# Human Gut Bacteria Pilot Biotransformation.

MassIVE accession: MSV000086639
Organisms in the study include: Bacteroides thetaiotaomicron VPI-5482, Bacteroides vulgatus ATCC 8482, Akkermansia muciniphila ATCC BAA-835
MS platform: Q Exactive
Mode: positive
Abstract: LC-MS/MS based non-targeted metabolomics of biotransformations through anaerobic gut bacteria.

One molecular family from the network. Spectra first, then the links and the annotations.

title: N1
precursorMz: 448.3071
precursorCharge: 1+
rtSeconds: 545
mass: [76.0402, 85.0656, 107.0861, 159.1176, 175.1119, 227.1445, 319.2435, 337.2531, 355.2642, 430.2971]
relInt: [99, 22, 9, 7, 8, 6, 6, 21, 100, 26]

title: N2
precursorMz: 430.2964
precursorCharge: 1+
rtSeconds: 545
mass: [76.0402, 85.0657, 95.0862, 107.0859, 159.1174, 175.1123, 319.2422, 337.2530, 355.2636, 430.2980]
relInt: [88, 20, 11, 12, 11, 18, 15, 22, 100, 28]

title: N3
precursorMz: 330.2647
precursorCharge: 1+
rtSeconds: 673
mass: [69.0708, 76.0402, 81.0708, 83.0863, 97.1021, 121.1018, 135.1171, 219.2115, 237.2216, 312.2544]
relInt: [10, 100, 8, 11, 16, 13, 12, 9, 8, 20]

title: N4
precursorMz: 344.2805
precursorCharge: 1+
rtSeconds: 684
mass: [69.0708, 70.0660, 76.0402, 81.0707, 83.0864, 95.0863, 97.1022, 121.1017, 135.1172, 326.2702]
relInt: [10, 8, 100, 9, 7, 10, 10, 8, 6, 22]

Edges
N4 - N3: 14.0158 (+CH2)
N1 - N3: 118.0423 (+C8H6O)
N1 - N2: 18.0107 (+H2O)

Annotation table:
N3: 3-hydroxyhexadecanoyl glycine, C18H35NO4, [M+H]+, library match (level 2). SMILES O=C(O)CNC(=O)CC(O)CCCCCCCCCCCCC The spectrum does not place double bonds or branches.
N4: The ion is C19H38NO4+. Class: Carboxylic acids and derivatives.
N1: Level 3: related to the [M+H]+ ion of Glycolithocholic acid, CC(CCC(=O)NCC(=O)O)C1CCC2C3CCC4CC(O)CCC4(C)C3CCC12C, with +O -H2 (+13.9793 Da). So [M+H]+ of C26H41NO5. The formula is firmer than the structure.
N2: The ion is C26H40NO4+.
